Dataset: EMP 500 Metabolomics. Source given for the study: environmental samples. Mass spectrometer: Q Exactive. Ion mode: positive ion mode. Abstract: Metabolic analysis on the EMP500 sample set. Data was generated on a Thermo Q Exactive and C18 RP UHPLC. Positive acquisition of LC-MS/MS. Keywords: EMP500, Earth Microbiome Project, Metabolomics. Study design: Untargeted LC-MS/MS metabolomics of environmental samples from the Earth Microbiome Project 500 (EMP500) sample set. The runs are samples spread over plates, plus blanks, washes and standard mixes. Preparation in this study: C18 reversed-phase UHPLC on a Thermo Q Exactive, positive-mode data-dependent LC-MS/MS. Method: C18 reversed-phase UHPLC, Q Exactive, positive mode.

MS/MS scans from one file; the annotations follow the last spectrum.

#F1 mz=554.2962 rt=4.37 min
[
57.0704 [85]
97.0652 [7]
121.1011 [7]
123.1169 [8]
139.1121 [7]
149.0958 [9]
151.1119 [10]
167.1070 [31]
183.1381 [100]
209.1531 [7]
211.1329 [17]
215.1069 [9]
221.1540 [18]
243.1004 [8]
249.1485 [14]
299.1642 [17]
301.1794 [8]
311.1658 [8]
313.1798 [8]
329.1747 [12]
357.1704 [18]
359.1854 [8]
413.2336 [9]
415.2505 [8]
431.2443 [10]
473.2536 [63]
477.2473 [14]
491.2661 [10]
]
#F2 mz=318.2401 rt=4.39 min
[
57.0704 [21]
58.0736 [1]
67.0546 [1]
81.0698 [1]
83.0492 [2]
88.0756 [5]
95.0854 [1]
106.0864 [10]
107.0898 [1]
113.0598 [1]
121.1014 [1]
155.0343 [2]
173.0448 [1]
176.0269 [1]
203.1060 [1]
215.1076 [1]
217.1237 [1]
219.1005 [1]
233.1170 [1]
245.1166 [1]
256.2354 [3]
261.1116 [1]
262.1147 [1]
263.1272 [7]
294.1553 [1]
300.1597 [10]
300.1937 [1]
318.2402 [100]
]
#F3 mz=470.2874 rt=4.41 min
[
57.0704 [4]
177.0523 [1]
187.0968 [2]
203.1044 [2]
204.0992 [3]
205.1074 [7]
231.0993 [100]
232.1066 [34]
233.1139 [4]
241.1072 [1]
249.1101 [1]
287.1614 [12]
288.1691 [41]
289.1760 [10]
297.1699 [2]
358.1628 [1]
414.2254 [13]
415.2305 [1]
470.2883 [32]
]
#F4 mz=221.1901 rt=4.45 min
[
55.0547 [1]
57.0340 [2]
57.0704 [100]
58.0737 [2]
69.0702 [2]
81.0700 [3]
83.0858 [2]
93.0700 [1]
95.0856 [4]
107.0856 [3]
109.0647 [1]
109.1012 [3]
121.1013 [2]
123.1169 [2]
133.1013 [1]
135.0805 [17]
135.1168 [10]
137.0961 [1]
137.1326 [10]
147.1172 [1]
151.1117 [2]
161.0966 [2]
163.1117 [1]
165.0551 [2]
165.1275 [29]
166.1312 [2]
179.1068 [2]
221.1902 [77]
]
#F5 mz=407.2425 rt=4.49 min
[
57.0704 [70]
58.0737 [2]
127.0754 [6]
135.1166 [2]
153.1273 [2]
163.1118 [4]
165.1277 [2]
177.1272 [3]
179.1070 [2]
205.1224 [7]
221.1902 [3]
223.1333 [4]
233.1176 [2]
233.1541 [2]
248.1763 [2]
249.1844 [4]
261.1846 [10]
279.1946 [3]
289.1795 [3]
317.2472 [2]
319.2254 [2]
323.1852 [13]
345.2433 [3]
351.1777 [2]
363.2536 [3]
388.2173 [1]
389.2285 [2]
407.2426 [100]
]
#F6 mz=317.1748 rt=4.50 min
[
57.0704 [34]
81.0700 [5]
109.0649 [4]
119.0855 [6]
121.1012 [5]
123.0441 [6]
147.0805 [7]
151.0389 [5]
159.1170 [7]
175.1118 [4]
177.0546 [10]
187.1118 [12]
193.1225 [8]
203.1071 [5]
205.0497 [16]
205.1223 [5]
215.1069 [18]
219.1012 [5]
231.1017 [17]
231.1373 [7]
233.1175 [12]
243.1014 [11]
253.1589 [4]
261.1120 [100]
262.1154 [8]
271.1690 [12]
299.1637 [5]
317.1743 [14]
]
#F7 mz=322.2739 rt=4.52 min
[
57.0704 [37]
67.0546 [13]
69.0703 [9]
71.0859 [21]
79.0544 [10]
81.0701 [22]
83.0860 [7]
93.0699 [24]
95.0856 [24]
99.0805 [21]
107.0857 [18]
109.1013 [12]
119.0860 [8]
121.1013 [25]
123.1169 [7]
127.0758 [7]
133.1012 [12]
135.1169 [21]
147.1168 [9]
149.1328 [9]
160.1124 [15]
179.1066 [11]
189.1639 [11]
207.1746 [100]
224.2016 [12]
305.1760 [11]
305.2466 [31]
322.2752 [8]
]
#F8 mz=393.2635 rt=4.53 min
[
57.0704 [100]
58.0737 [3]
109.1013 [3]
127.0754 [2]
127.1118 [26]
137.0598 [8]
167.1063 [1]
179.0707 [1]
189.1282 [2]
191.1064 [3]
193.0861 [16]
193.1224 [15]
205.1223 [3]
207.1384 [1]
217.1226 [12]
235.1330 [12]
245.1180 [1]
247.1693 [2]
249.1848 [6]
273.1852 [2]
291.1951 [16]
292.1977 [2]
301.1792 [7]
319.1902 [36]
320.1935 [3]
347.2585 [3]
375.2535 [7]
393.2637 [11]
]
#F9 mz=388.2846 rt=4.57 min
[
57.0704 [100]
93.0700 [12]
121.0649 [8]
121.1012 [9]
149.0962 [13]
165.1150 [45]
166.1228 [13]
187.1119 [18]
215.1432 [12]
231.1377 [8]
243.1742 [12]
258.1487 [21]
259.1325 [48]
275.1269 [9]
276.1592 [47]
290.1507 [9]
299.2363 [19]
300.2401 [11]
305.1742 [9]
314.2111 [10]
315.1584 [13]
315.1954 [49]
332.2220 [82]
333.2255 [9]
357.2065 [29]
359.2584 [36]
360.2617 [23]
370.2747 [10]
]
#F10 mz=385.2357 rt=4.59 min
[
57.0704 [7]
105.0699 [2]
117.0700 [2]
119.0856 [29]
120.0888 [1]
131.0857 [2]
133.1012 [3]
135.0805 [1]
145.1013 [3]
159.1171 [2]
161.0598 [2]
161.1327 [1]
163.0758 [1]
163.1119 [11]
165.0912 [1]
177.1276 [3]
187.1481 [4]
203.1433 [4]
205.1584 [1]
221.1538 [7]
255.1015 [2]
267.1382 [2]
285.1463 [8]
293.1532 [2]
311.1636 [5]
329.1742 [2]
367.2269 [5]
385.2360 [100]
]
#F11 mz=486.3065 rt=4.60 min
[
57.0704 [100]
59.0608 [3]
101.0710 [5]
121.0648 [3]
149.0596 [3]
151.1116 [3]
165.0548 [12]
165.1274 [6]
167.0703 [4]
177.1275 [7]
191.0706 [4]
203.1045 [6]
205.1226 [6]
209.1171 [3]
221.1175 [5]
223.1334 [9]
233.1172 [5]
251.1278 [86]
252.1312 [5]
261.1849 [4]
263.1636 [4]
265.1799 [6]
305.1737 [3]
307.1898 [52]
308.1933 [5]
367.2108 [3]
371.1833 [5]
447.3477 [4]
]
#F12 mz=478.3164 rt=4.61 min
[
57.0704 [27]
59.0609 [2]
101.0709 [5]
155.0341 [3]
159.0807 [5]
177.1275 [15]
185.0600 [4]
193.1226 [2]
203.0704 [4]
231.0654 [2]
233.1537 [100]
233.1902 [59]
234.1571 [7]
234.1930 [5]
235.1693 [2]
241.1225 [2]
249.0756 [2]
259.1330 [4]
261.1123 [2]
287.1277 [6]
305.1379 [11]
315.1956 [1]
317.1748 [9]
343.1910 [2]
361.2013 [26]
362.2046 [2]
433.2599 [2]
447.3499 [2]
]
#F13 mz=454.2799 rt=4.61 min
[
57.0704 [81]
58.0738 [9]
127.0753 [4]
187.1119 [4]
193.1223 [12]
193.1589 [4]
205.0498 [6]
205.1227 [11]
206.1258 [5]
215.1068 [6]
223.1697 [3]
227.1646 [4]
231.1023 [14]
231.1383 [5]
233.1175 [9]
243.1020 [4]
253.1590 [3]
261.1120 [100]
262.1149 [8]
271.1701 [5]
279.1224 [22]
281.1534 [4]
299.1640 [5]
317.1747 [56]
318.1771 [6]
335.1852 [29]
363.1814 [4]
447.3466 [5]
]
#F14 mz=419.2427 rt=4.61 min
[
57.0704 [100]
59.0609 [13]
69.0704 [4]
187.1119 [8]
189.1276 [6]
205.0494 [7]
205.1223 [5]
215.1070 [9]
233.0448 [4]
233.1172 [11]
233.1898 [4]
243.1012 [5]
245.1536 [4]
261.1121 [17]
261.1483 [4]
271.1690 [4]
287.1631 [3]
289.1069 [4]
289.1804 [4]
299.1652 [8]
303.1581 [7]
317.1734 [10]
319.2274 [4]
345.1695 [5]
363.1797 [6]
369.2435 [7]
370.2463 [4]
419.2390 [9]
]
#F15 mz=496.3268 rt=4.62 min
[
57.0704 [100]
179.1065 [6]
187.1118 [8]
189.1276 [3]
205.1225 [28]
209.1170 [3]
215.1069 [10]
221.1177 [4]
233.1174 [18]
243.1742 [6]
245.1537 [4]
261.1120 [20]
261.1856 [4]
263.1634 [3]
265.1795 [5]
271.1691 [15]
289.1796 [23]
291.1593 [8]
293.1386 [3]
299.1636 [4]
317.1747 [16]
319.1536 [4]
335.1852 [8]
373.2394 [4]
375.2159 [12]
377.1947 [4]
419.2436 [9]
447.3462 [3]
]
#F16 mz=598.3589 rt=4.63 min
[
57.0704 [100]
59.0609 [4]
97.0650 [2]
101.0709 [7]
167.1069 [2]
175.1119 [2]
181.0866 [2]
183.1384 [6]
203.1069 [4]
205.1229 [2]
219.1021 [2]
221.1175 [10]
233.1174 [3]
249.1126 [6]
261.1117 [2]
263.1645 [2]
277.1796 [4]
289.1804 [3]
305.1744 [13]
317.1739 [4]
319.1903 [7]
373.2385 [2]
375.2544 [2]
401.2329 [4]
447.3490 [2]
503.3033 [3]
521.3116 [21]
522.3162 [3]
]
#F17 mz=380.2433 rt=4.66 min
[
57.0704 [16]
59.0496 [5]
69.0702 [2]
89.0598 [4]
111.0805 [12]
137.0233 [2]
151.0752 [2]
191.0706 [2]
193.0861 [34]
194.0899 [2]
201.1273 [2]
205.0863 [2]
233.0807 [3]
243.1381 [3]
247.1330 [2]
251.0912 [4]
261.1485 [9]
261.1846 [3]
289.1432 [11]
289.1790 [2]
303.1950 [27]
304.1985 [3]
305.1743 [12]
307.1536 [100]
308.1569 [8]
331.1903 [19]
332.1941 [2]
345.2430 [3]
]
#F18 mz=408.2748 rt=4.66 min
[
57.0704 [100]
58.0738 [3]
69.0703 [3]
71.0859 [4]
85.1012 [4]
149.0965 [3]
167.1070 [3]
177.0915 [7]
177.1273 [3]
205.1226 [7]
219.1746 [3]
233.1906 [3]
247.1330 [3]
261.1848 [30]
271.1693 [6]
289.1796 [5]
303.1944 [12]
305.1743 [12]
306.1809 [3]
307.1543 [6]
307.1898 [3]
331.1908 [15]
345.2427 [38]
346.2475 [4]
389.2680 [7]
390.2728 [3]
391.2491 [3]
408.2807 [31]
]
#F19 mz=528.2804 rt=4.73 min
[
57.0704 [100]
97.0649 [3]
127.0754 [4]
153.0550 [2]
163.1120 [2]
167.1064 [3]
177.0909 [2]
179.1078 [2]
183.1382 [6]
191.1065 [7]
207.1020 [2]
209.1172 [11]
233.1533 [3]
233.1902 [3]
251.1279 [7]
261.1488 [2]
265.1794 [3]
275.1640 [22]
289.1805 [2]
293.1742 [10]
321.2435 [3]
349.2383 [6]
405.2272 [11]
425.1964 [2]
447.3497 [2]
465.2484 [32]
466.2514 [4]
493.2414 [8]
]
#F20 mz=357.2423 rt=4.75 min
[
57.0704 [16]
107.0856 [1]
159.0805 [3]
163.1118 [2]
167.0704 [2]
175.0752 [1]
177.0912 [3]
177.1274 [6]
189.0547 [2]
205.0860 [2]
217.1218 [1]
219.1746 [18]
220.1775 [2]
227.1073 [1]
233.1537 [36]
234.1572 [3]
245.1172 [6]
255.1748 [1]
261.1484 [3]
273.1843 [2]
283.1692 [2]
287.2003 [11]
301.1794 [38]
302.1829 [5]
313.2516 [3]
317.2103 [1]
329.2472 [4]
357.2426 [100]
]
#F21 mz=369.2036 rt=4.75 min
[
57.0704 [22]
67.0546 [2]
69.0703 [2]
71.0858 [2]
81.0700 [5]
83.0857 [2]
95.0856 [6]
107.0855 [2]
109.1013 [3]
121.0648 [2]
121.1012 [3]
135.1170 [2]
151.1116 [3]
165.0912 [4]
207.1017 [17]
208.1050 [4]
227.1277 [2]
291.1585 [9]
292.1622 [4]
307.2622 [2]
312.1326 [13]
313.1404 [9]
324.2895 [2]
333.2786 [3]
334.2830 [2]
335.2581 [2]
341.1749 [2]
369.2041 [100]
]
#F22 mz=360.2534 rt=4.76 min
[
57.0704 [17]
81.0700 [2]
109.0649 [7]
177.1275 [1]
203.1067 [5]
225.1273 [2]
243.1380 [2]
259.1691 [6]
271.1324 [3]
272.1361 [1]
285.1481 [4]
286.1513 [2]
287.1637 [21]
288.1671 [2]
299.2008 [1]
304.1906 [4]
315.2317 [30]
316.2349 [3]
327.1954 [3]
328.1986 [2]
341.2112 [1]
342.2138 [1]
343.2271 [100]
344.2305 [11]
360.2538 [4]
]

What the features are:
F1 (554.2962): Ion C28H44NO10+, likely [M+NH4]+ of C28H40O10; structure open.
Peak formulas, by exact mass: 57.0704: C4H9+ | 97.0652: C6H9O+ | 121.1011: C9H13+ | 123.1169: C9H15+ | 139.1121: C9H15O+ | 149.0958: C10H13O+ | 151.1119: C10H15O+ | 167.1070: C10H15O2+ | 183.1381: C11H19O2+ | 209.1531: C13H21O2+ | 211.1329: C12H19O3+ | 215.1069: C14H15O2+ | 221.1540: C14H21O2+ | 243.1004: C15H15O3+ | 249.1485: C15H21O3+ | 299.1642: C19H23O3+ | 301.1794: C19H25O3+ | 313.1798: C20H25O3+ | 329.1747: C20H25O4+ | 359.1854: C21H27O5+ | 413.2336: C25H33O5+ | 415.2505: C25H35O5+ | 431.2443: C25H35O6+ | 473.2536: C27H37O7+ loss of CH7NO3 | 477.2473: C26H37O8+ loss of C2H7NO2 | 491.2661: C27H39O8+ loss of CH5NO2
F2 (318.2401): Composition C18H33NNaO2+; not identified further. Another ion of the same compound would help confirm this.
Peak formulas, by exact mass: 57.0704: C4H9+ | 67.0546: C5H7+ | 81.0698: C6H9+ | 83.0492: C5H7O+ | 88.0756: C4H10NO+ | 95.0854: C7H11+ | 106.0864: C4H12NO2+ | 113.0598: C6H9O2+ | 121.1014: C9H13+ | 318.2402: C18H33NNaO2+ (precursor)
F3 (470.2874): Unknown.
F4 (221.1901): Ion C15H25O+, likely [M+H]+ of C15H24O; structure open.
Peak formulas, by exact mass: 57.0704: C4H9+ | 135.0805: C9H11O+ loss of C6H14 | 135.1168: C10H15+ loss of C5H10O | 137.1326: C10H17+ loss of C5H8O | 165.1275: C11H17O+ loss of C4H8 | 221.1902: C15H25O+ (precursor)
F5 (407.2425): Ion C23H35O6+, likely [M+H]+ of C23H34O6; structure open.
Peak formulas, by exact mass: 57.0704: C4H9+ | 127.0754: C7H11O2+ | 163.1118: C11H15O+ | 177.1272: C12H17O+ | 205.1224: C13H17O2+ | 221.1902: C15H25O+ | 223.1333: C13H19O3+ | 249.1844: C16H25O2+ | 261.1846: C17H25O2+ | 279.1946: C17H27O3+ | 289.1795: C18H25O3+ | 323.1852: C18H27O5+ loss of C5H8O | 345.2433: C22H33O3+ loss of CH2O3 | 407.2426: C23H35O6+ (precursor)
F6 (317.1748): Composition C19H25O4+; not identified further.
Peak formulas, by exact mass: 57.0704: C4H9+ | 81.0700: C6H9+ | 109.0649: C7H9O+ | 119.0855: C9H11+ | 121.1012: C9H13+ | 123.0441: C7H7O2+ | 147.0805: C10H11O+ | 151.0389: C8H7O3+ | 159.1170: C12H15+ | 177.0546: C10H9O3+ | 187.1118: C13H15O+ | 193.1225: C12H17O2+ | 203.1071: C13H15O2+ | 205.0497: C11H9O4+ | 205.1223: C13H17O2+ | 215.1069: C14H15O2+ | 219.1012: C13H15O3+ loss of C6H10O | 231.1017: C14H15O3+ loss of C5H10O | 231.1373: C15H19O2+ loss of C4H6O2 | 233.1175: C14H17O3+ loss of C5H8O | 243.1014: C15H15O3+ loss of C4H10O | 253.1589: C18H21O+ loss of CH2O2 + H2O | 261.1120: C15H17O4+ loss of C4H8 | 271.1690: C18H23O2+ loss of CH2O2 | 299.1637: C19H23O3+ loss of H2O | 317.1743: C19H25O4+ (precursor)
F7 (322.2739): Composition C20H36NO2+; not identified further.
Peak formulas, by exact mass: 57.0704: C4H9+ | 67.0546: C5H7+ | 69.0703: C5H9+ | 71.0859: C5H11+ | 79.0544: C6H7+ | 81.0701: C6H9+ | 83.0860: C6H11+ | 93.0699: C7H9+ | 95.0856: C7H11+ | 99.0805: C6H11O+ | 107.0857: C8H11+ | 109.1013: C8H13+ | 119.0860: C9H11+ | 121.1013: C9H13+ | 123.1169: C9H15+ | 127.0758: C7H11O2+ | 133.1012: C10H13+ | 135.1169: C10H15+ | 147.1168: C11H15+ | 149.1328: C11H17+ | 160.1124: C11H14N+ | 179.1066: C11H15O2+ | 189.1639: C14H21+ | 207.1746: C14H23O+ | 224.2016: C14H26NO+ loss of C6H10O | 305.2466: C20H33O2+ loss of NH3 | 322.2752: C20H36NO2+ (precursor)
F8 (393.2635): Composition C23H37O5+; not identified further.
Peak formulas, by exact mass: 57.0704: C4H9+ | 127.1118: C8H15O+ | 137.0598: C8H9O2+ | 193.0861: C11H13O3+ | 193.1224: C12H17O2+ | 217.1226: C14H17O2+ | 235.1330: C14H19O3+ | 249.1848: C16H25O2+ | 291.1951: C18H27O3+ | 319.1902: C19H27O4+ loss of C4H10O | 375.2535: C23H35O4+ loss of H2O | 393.2637: C23H37O5+ (precursor)
F9 (388.2846): Ion C24H38NO3+, likely [M+H]+ of C24H37NO3; structure open.
Peak formulas, by exact mass: 57.0704: C4H9+ | 93.0700: C7H9+ | 121.0649: C8H9O+ | 121.1012: C9H13+ | 149.0962: C10H13O+ | 165.1150: C10H15NO+• | 166.1228: C10H16NO+ | 187.1119: C13H15O+ | 215.1432: C15H19O+ | 231.1377: C15H19O2+ | 243.1742: C17H23O+ | 258.1487: C16H20NO2+ | 259.1325: C16H19O3+ | 276.1592: C16H22NO3+ | 299.2363: C21H31O+ loss of C3H7NO2 | 314.2111: C20H28NO2+ loss of C4H10O | 315.1954: C20H27O3+ loss of C4H11N | 332.2220: C20H30NO3+ loss of C4H8 | 359.2584: C23H35O3+ loss of CH3N | 370.2747: C24H36NO2+ loss of H2O
F10 (385.2357): Ion C22H34NaO4+, likely [M+Na]+ of C22H34O4; structure open. Another ion of the same compound would help confirm this.
Peak formulas, by exact mass: 57.0704: C4H9+ | 105.0699: C8H9+ | 117.0700: C9H9+ | 119.0856: C9H11+ | 131.0857: C10H11+ | 133.1012: C10H13+ | 135.0805: C9H11O+ | 145.1013: C11H13+ | 159.1171: C12H15+ | 161.0598: C10H9O2+ | 161.1327: C12H17+ | 163.0758: C10H11O2+ | 163.1119: C11H15O+ | 165.0912: C10H13O2+ | 177.1276: C12H17O+ | 187.1481: C14H19+ | 203.1433: C14H19O+ | 221.1538: C14H21O2+ | 285.1463: C16H22NaO3+ | 311.1636: C18H24NaO3+ loss of C4H10O | 329.1742: C18H26NaO4+ loss of C4H8 | 367.2269: C22H32NaO3+ loss of H2O | 385.2360: C22H34NaO4+ (precursor)
F11 (486.3065): Ion C25H44NO8+, likely [M+NH4]+ of C25H40O8; structure open.
Peak formulas, by exact mass: 57.0704: C4H9+ | 165.0548: C9H9O3+ | 165.1274: C11H17O+ | 177.1275: C12H17O+ | 205.1226: C13H17O2+ | 221.1175: C13H17O3+ | 223.1334: C13H19O3+ | 233.1172: C14H17O3+ | 251.1278: C14H19O4+ | 265.1799: C16H25O3+ | 307.1898: C18H27O4+
F12 (478.3164): Ion C27H44NO6+, likely [M+NH4]+ of C27H40O6; structure open.
Peak formulas, by exact mass: 57.0704: C4H9+ | 159.0807: C11H11O+ | 177.1275: C12H17O+ | 203.0704: C12H11O3+ | 233.1537: C15H21O2+ | 233.1902: C16H25O+ | 259.1330: C16H19O3+ | 305.1379: C17H21O5+ | 317.1748: C19H25O4+ | 361.2013: C21H29O5+
F13 (454.2799): No confident match or formula.
F14 (419.2427): Composition C24H35O6+; not identified further.
Peak formulas, by exact mass: 57.0704: C4H9+ | 187.1119: C13H15O+ | 189.1276: C13H17O+ | 205.0494: C11H9O4+ | 205.1223: C13H17O2+ | 215.1070: C14H15O2+ | 233.0448: C12H9O5+ | 233.1172: C14H17O3+ | 243.1012: C15H15O3+ | 261.1121: C15H17O4+ | 271.1690: C18H23O2+ | 289.1069: C16H17O5+ | 289.1804: C18H25O3+ | 299.1652: C19H23O3+ | 303.1581: C18H23O4+ | 317.1734: C19H25O4+ | 345.1695: C20H25O5+ loss of C4H10O | 363.1797: C20H27O6+ loss of C4H8 | 419.2390: C24H35O6+ (precursor)
F15 (496.3268): Ion C27H46NO7+, likely [M+NH4]+ of C27H42O7; structure open.
Peak formulas, by exact mass: 57.0704: C4H9+ | 179.1065: C11H15O2+ | 187.1118: C13H15O+ | 205.1225: C13H17O2+ | 215.1069: C14H15O2+ | 233.1174: C14H17O3+ | 243.1742: C17H23O+ | 261.1120: C15H17O4+ | 265.1795: C16H25O3+ | 271.1691: C18H23O2+ | 289.1796: C18H25O3+ | 291.1593: C17H23O4+ | 335.1852: C19H27O5+ | 419.2436: C24H35O6+ loss of C3H11NO
F16 (598.3589): Ion C31H52NO10+, likely [M+NH4]+ of C31H48O10; structure open.
Peak formulas, by exact mass: 57.0704: C4H9+ | 183.1384: C11H19O2+ | 203.1069: C13H15O2+ | 221.1175: C13H17O3+ | 249.1126: C14H17O4+ | 277.1796: C17H25O3+ | 305.1744: C18H25O4+ | 317.1739: C19H25O4+ | 319.1903: C19H27O4+ | 521.3116: C29H45O8+ loss of C2H7NO2
F17 (380.2433): Ion C21H34NO5+, likely [M+NH4]+ of C21H30O5; structure open.
Peak formulas, by exact mass: 57.0704: C4H9+ | 59.0496: C3H7O+ | 111.0805: C7H11O+ | 193.0861: C11H13O3+ | 251.0912: C13H15O5+ | 261.1485: C16H21O3+ | 303.1950: C19H27O3+ loss of C2H7NO2 | 305.1743: C18H25O4+ loss of C3H9NO | 307.1536: C17H23O5+ loss of C4H11N | 331.1903: C20H27O4+ loss of CH7NO
F18 (408.2748): Composition C23H38NO5+; not identified further.
Peak formulas, by exact mass: 57.0704: C4H9+ | 85.1012: C6H13+ | 177.0915: C11H13O2+ | 205.1226: C13H17O2+ | 261.1848: C17H25O2+ | 289.1796: C18H25O3+ | 303.1944: C19H27O3+ | 305.1743: C18H25O4+ | 307.1543: C17H23O5+ | 331.1908: C20H27O4+ loss of C3H11NO | 345.2427: C22H33O3+ loss of CH5NO2
F19 (528.2804): Ion C26H42NO10+, likely [M+NH4]+ of C26H38O10; structure open.
Peak formulas, by exact mass: 57.0704: C4H9+ | 127.0754: C7H11O2+ | 183.1382: C11H19O2+ | 191.1065: C12H15O2+ | 209.1172: C12H17O3+ | 251.1279: C14H19O4+ | 275.1640: C17H23O3+ | 293.1742: C17H25O4+ | 349.2383: C21H33O4+ | 405.2272: C23H33O6+ | 465.2484: C25H37O8+ loss of CH5NO2 | 493.2414: C26H37O9+ loss of H2O + NH3
F20 (357.2423): Composition C23H33O3+; not identified further.
Peak formulas, by exact mass: 57.0704: C4H9+ | 159.0805: C11H11O+ | 163.1118: C11H15O+ | 167.0704: C9H11O3+ | 177.0912: C11H13O2+ | 177.1274: C12H17O+ | 189.0547: C11H9O3+ | 205.0860: C12H13O3+ | 219.1746: C15H23O+ | 233.1537: C15H21O2+ | 245.1172: C15H17O3+ | 261.1484: C16H21O3+ loss of C7H12 | 273.1843: C18H25O2+ loss of C5H8O | 283.1692: C19H23O2+ loss of C4H10O | 287.2003: C19H27O2+ loss of C4H6O | 301.1794: C19H25O3+ loss of C4H8 | 313.2516: C22H33O+ loss of CO2 | 329.2472: C22H33O2+ loss of CO | 357.2426: C23H33O3+ (precursor)
F21 (369.2036): Ion C21H30NaO4+, likely [M+Na]+ of C21H30O4; structure open.
Peak formulas, by exact mass: 57.0704: C4H9+ | 67.0546: C5H7+ | 69.0703: C5H9+ | 71.0858: C5H11+ | 81.0700: C6H9+ | 83.0857: C6H11+ | 95.0856: C7H11+ | 107.0855: C8H11+ | 109.1013: C8H13+ | 121.0648: C8H9O+ | 121.1012: C9H13+ | 135.1170: C10H15+ | 151.1116: C10H15O+ | 165.0912: C10H13O2+ | 207.1017: C12H15O3+ | 227.1277: C12H19O4+ | 312.1326: C17H21NaO4+• | 313.1404: C17H22NaO4+ loss of C4H8 | 369.2041: C21H30NaO4+ (precursor)
F22 (360.2534): Composition C22H34NO3+; not identified further.
Peak formulas, by exact mass: 57.0704: C4H9+ | 109.0649: C7H9O+ | 203.1067: C13H15O2+ | 259.1691: C17H23O2+ | 287.1637: C18H23O3+ loss of C4H11N | 315.2317: C21H31O2+ loss of CH3NO | 343.2271: C22H31O3+ loss of NH3 | 360.2538: C22H34NO3+ (precursor)
